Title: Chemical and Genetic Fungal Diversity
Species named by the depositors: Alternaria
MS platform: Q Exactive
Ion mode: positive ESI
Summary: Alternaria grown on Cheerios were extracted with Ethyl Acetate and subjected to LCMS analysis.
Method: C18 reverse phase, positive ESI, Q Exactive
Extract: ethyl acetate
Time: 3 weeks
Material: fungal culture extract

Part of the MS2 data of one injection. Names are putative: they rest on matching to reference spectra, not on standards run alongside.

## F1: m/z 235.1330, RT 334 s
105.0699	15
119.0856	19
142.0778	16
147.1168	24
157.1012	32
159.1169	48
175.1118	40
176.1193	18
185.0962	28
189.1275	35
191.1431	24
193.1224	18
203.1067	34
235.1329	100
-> Precursor ion composition C14H19O3+; no structure assigned.
Fragment ions: 235.1329 = precursor | 203.1067 = C13H15O2+ (CH4O lost) | 193.1224 = C12H17O2+ (C2H2O lost) | 191.1431 = C13H19O+ (CO2 lost) | 189.1275 = C13H17O+ (CH2O2 lost) | 185.0962 = C13H13O+ (CH6O2 lost) | 176.1193 = C12H16O+• | 175.1118 = C12H15O+ (C2H4O2 lost) | 159.1169 = C12H15+ (C2H4O3 lost) | 157.1012 = C12H13+ (C2H6O3 lost) | 147.1168 = C11H15+ (C3H4O3 lost) | 142.0778 = C11H10+• | 119.0856 = C9H11+ | 105.0699 = C8H9+

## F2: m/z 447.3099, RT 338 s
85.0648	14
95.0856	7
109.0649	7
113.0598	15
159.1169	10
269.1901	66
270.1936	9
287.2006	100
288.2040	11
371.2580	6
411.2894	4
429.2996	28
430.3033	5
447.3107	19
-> Composition C27H43O5+; not identified further.
Fragment ions: 447.3107 = precursor | 429.2996 = C27H41O4+ (H2O lost) | 411.2894 = C27H39O3+ (2 H2O lost) | 371.2580 = C24H35O3+ (C3H8O2 lost) | 287.2006 = C19H27O2+ | 269.1901 = C19H25O+ | 159.1169 = C12H15+ | 113.0598 = C6H9O2+ | 109.0649 = C7H9O+ | 95.0856 = C7H11+ | 85.0648 = C5H9O+

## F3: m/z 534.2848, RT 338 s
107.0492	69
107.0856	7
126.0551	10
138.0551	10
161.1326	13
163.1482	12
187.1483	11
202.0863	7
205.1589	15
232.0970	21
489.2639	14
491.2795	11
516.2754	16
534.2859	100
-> Composition C32H40NO6+; not identified further.
Fragment ions: 534.2859 = precursor | 516.2754 = C32H38NO5+ (H2O lost) | 491.2795 = C31H39O5+ (HNCO lost) | 489.2639 = C31H37O5+ (CH3NO lost) | 232.0970 = C13H14NO3+ | 205.1589 = C14H21O+ | 202.0863 = C12H12NO2+ | 187.1483 = C14H19+ | 163.1482 = C12H19+ | 161.1326 = C12H17+ | 138.0551 = C7H8NO2+ | 126.0551 = C6H8NO2+ | 107.0856 = C8H11+ | 107.0492 = C7H7O+

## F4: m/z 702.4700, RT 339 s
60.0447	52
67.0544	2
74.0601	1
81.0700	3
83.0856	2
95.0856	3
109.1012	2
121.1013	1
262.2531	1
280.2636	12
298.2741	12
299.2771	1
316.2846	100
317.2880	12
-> No confident match or formula.

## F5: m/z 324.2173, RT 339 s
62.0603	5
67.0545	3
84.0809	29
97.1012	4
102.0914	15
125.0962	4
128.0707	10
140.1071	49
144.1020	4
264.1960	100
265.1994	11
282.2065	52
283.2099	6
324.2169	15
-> Likely formula C18H29NO4 ([M+H]+, ion C18H30NO4+).
Fragment ions: 324.2169 = precursor | 282.2065 = C16H28NO3+ (C2H2O lost) | 264.1960 = C16H26NO2+ (C2H4O2 lost) | 140.1071 = C8H14NO+ | 128.0707 = C6H10NO2+ | 102.0914 = C5H12NO+ | 97.1012 = C7H13+ | 84.0809 = C5H10N+ | 62.0603 = C2H8NO+
Ranked candidates for C18H29NO4 [M+H]+: CC=CCCCCC(=O)C(C)C(=O)N1CCCC1COC(C)=O (in silico): 0.17 | other: 0.83

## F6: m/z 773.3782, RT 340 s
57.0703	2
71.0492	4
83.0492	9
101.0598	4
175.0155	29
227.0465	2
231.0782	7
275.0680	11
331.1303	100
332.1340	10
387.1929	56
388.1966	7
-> Not annotated.

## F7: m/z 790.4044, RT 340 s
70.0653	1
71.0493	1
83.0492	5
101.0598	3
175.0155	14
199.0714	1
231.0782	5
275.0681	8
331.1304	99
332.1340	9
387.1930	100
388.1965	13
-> No annotation.

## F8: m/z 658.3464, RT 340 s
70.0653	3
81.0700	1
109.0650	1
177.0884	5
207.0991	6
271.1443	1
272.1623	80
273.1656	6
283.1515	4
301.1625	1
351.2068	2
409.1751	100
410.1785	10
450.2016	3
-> Not annotated.

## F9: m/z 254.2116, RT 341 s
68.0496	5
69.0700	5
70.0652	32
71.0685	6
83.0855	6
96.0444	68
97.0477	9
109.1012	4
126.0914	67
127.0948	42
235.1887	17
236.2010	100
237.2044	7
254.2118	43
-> Composition C15H28NO2+; not identified further.
Fragment ions: 254.2118 = precursor | 236.2010 = C15H26NO+ (H2O lost) | 126.0914 = C7H12NO+ | 109.1012 = C8H13+ | 96.0444 = C5H6NO+ | 83.0855 = C6H11+ | 70.0652 = C4H8N+ | 69.0700 = C5H9+ | 68.0496 = C4H6N+

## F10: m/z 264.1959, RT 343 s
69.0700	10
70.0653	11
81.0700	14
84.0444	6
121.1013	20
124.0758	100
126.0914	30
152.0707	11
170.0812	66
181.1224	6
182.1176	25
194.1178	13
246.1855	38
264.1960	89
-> Composition C16H26NO2+; not identified further.
Fragment ions: 264.1960 = precursor | 246.1855 = C16H24NO+ (H2O lost) | 194.1178 = C11H16NO2+ (C5H10 lost) | 182.1176 = C10H16NO2+ (C6H10 lost) | 181.1224 = C11H17O2+ (C5H9N lost) | 152.0707 = C8H10NO2+ | 126.0914 = C7H12NO+ | 124.0758 = C7H10NO+ | 121.1013 = C9H13+ | 84.0444 = C4H6NO+ | 81.0700 = C6H9+ | 70.0653 = C4H8N+ | 69.0700 = C5H9+

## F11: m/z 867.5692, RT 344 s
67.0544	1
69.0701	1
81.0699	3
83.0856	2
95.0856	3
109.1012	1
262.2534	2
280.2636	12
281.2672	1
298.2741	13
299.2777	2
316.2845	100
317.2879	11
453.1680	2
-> No annotation.

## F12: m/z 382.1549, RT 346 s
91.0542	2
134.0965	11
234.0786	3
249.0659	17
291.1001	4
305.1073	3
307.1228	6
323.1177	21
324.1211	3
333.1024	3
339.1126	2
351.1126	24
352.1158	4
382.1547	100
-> Level 3: C24H19N3O2 | [M+H]+ | Benzomalvin-A or isomer | c12ccccc1-n1c(nc3ccccc3c1=O)C(Cc1ccccc1)N(C)C2=O.
Fragment ions: 382.1547 = precursor | 351.1126 = C23H15N2O2+ (CH5N lost) | 333.1024 = C23H13N2O+ (CH7NO lost) | 323.1177 = C22H15N2O+ (C2H5NO lost) | 307.1228 = C22H15N2+ (C2H5NO2 lost) | 305.1073 = C22H13N2+ (C2H7NO2 lost) | 291.1001 = C17H13N3O2+• | 249.0659 = C15H9N2O2+ | 234.0786 = C15H10N2O+• | 134.0965 = C9H12N+

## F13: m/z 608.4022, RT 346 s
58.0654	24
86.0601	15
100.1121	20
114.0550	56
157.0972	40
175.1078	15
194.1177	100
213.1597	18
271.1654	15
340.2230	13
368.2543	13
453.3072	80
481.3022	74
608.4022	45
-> Likely formula C31H53N5O7 ([M+H]+, ion C31H54N5O7+).
Fragment ions: 608.4022 = precursor | 481.3022 = C24H41N4O6+ | 453.3072 = C23H41N4O5+ | 368.2543 = C19H34N3O4+ | 340.2230 = C17H30N3O4+ | 271.1654 = C13H23N2O4+ | 213.1597 = C11H21N2O2+ | 194.1177 = C11H16NO2+ | 175.1078 = C7H15N2O3+ | 157.0972 = C7H13N2O2+ | 114.0550 = C5H8NO2+ | 100.1121 = C6H14N+ | 86.0601 = C4H8NO+ | 58.0654 = C3H8N+
Ranked candidates for C31H53N5O7 [M+H]+: CCC(C)C1NC(=O)C2CCCN2C(=O)C(C(C)CC)OC(=O)CCNC(=O)C(C)N(C)C(=O)C(C(C)CC)N(C)C1=O: 0.07 | CCC(C)C1N=C(O)C2CCCN2C(=O)C(CC(C)C)OC(=O)CCN=C(O)C(C)N(C)C(=O)C(C(C)CC)N(C)C1=O: 0.06 | other: 0.87

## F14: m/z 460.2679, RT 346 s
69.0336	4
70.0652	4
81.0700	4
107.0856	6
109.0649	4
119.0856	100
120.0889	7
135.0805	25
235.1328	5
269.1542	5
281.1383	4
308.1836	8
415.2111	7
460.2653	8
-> No confident match or formula.

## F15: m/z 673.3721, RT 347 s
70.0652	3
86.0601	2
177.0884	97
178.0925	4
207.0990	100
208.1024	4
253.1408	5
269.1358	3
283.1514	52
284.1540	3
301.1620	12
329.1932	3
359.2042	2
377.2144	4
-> Unknown.

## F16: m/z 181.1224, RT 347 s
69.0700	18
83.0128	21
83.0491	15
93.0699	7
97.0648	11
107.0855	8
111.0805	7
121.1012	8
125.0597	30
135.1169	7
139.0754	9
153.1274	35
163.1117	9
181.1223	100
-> Formula only (level 4): ion C11H17O2+; adduct uncertain.
Fragment ions: 181.1223 = precursor | 163.1117 = C11H15O+ (H2O lost) | 153.1274 = C10H17O+ (CO lost) | 139.0754 = C8H11O2+ (C3H6 lost) | 135.1169 = C10H15+ (CH2O2 lost) | 125.0597 = C7H9O2+ (C4H8 lost) | 121.1012 = C9H13+ (C2H4O2 lost) | 111.0805 = C7H11O+ (C4H6O lost) | 107.0855 = C8H11+ (C3H6O2 lost) | 97.0648 = C6H9O+ (C5H8O lost) | 93.0699 = C7H9+ (C4H8O2 lost) | 83.0491 = C5H7O+ (C6H10O lost) | 83.0128 = C4H3O2+ (C7H14 lost) | 69.0700 = C5H9+

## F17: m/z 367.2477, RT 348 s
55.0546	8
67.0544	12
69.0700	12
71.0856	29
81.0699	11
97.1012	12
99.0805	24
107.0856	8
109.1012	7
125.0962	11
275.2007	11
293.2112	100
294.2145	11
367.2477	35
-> Composition C21H35O5+; not identified further.
Fragment ions: 367.2477 = precursor | 293.2112 = C18H29O3+ (C3H6O2 lost) | 275.2007 = C18H27O2+ (C3H8O3 lost) | 125.0962 = C8H13O+ | 109.1012 = C8H13+ | 107.0856 = C8H11+ | 99.0805 = C6H11O+ | 97.1012 = C7H13+ | 81.0699 = C6H9+ | 71.0856 = C5H11+ | 69.0700 = C5H9+ | 67.0544 = C5H7+ | 55.0546 = C4H7+

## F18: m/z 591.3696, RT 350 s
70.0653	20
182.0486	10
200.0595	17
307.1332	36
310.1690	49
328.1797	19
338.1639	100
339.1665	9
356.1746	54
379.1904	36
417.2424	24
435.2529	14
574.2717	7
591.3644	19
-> No confident match or formula.

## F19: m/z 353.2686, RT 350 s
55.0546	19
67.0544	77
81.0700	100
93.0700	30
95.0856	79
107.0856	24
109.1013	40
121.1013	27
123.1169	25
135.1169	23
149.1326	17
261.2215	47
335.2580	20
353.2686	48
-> [M+H]+ of MG 18:3, C21H36O4.
Fragment ions: 353.2686 = precursor | 335.2580 = C21H35O3+ (H2O lost) | 261.2215 = C18H29O+ (C3H8O3 lost) | 149.1326 = C11H17+ | 135.1169 = C10H15+ | 123.1169 = C9H15+ | 121.1013 = C9H13+ | 109.1013 = C8H13+ | 107.0856 = C8H11+ | 95.0856 = C7H11+ | 93.0700 = C7H9+ | 81.0700 = C6H9+ | 67.0544 = C5H7+ | 55.0546 = C4H7+

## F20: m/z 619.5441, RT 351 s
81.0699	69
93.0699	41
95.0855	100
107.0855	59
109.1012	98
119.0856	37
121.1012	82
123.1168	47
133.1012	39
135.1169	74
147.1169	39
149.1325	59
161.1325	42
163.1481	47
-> Formula only (level 4): ion C43H71O2+; adduct uncertain.
Fragment ions: 163.1481 = C12H19+ | 161.1325 = C12H17+ | 149.1325 = C11H17+ | 147.1169 = C11H15+ | 135.1169 = C10H15+ | 133.1012 = C10H13+ | 123.1168 = C9H15+ | 121.1012 = C9H13+ | 119.0856 = C9H11+ | 109.1012 = C8H13+ | 107.0855 = C8H11+ | 95.0855 = C7H11+ | 93.0699 = C7H9+ | 81.0699 = C6H9+

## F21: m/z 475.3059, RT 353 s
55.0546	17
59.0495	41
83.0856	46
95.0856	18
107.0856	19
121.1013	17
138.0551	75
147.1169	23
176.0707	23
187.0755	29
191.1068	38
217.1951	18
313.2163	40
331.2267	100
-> Composition C28H43O6+; not identified further.
Fragment ions: 331.2267 = C21H31O3+ | 313.2163 = C21H29O2+ | 217.1951 = C16H25+ | 191.1068 = C12H15O2+ | 187.0755 = C12H11O2+ | 147.1169 = C11H15+ | 121.1013 = C9H13+ | 107.0856 = C8H11+ | 95.0856 = C7H11+ | 83.0856 = C6H11+ | 59.0495 = C3H7O+ | 55.0546 = C4H7+

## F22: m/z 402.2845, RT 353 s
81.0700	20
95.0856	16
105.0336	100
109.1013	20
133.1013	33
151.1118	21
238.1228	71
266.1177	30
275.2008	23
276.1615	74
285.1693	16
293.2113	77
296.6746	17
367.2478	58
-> Likely formula C21H36O6 ([M+NH4]+, ion C21H40NO6+).
Fragment ions: 367.2478 = C21H35O5+ (H2O + NH3 lost) | 293.2113 = C18H29O3+ | 285.1693 = C15H25O5+ | 275.2008 = C18H27O2+ | 151.1118 = C10H15O+ | 133.1013 = C10H13+ | 109.1013 = C8H13+ | 105.0336 = C7H5O+ | 95.0856 = C7H11+ | 81.0700 = C6H9+

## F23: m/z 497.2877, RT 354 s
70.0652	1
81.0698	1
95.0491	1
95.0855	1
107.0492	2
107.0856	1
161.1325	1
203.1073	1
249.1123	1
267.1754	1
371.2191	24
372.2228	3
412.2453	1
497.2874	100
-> Likely formula C28H42O6 ([M+Na]+, ion C28H42NaO6+).
Fragment ions: 497.2874 = precursor | 371.2191 = C21H32NaO4+ | 249.1123 = C14H17O4+ | 107.0492 = C7H7O+ | 95.0491 = C6H7O+

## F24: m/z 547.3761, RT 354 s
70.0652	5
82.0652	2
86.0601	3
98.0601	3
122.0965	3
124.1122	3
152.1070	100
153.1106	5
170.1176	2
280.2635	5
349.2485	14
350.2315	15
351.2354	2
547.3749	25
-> No confident match or formula.

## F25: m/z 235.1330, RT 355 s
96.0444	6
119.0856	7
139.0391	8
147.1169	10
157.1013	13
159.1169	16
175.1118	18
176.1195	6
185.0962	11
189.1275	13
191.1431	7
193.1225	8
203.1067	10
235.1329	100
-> The ion is best explained as C14H19O3+.
Fragment ions: 235.1329 = precursor | 203.1067 = C13H15O2+ (CH4O lost) | 193.1225 = C12H17O2+ (C2H2O lost) | 191.1431 = C13H19O+ (CO2 lost) | 189.1275 = C13H17O+ (CH2O2 lost) | 185.0962 = C13H13O+ (CH6O2 lost) | 176.1195 = C12H16O+• | 175.1118 = C12H15O+ (C2H4O2 lost) | 159.1169 = C12H15+ (C2H4O3 lost) | 157.1013 = C12H13+ (C2H6O3 lost) | 147.1169 = C11H15+ (C3H4O3 lost) | 139.0391 = C7H7O3+ (C7H12 lost) | 119.0856 = C9H11+

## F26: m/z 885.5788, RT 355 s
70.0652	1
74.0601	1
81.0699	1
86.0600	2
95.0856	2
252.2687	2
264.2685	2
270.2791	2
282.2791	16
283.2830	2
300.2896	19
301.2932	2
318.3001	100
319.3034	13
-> Not annotated.

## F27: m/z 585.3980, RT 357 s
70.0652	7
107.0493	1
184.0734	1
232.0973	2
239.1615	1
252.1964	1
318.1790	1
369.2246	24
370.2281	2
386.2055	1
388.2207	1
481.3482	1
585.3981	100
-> Not annotated.

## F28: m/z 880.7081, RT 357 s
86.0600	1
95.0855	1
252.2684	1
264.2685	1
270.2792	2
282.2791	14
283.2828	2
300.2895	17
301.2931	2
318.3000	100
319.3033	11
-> Unknown.

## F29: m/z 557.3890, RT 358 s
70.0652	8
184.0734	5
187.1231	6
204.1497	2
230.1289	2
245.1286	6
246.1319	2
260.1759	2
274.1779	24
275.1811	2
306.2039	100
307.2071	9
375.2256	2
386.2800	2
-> Not annotated.

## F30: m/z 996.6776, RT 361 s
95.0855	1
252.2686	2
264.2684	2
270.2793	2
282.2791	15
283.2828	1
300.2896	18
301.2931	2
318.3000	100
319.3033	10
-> Unassigned.

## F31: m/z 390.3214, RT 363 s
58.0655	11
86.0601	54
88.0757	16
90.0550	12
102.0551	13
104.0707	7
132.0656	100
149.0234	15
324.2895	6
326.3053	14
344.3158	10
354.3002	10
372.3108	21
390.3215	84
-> Likely formula C21H43NO5 ([M+H]+, ion C21H44NO5+).
Fragment ions: 390.3215 = precursor | 372.3108 = C21H42NO4+ (H2O lost) | 354.3002 = C21H40NO3+ (2 H2O lost) | 344.3158 = C20H42NO3+ (CH2O2 lost) | 326.3053 = C20H40NO2+ (CH2O2 + H2O lost) | 324.2895 = C20H38NO2+ (CH6O3 lost) | 132.0656 = C5H10NO3+ | 104.0707 = C4H10NO2+ | 102.0551 = C4H8NO2+ | 90.0550 = C3H8NO2+ | 88.0757 = C4H10NO+ | 86.0601 = C4H8NO+ | 58.0655 = C3H8N+
Ranked candidates for C21H43NO5 [M+H]+: CCCCCCCCCCCCCCC(O)C(O)C(CO)NC(C)C(=O)O (in silico): 0.18 | other: 0.82

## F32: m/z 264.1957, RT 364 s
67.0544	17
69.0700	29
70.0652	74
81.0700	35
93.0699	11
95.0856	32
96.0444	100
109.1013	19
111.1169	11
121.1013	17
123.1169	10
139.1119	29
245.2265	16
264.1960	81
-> Composition C16H26NO2+; not identified further.
Fragment ions: 264.1960 = precursor | 139.1119 = C9H15O+ | 123.1169 = C9H15+ | 121.1013 = C9H13+ | 111.1169 = C8H15+ | 109.1013 = C8H13+ | 96.0444 = C5H6NO+ | 95.0856 = C7H11+ | 93.0699 = C7H9+ | 81.0700 = C6H9+ | 70.0652 = C4H8N+ | 69.0700 = C5H9+ | 67.0544 = C5H7+

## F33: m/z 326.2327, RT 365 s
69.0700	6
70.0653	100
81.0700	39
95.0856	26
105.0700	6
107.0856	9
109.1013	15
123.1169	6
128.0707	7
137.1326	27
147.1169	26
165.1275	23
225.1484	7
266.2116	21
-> Composition C18H32NO4+; not identified further.
Fragment ions: 266.2116 = C16H28NO2+ (C2H4O2 lost) | 225.1484 = C13H21O3+ | 165.1275 = C11H17O+ | 147.1169 = C11H15+ | 137.1326 = C10H17+ | 128.0707 = C6H10NO2+ | 123.1169 = C9H15+ | 109.1013 = C8H13+ | 107.0856 = C8H11+ | 105.0700 = C8H9+ | 95.0856 = C7H11+ | 81.0700 = C6H9+ | 70.0653 = C4H8N+ | 69.0700 = C5H9+
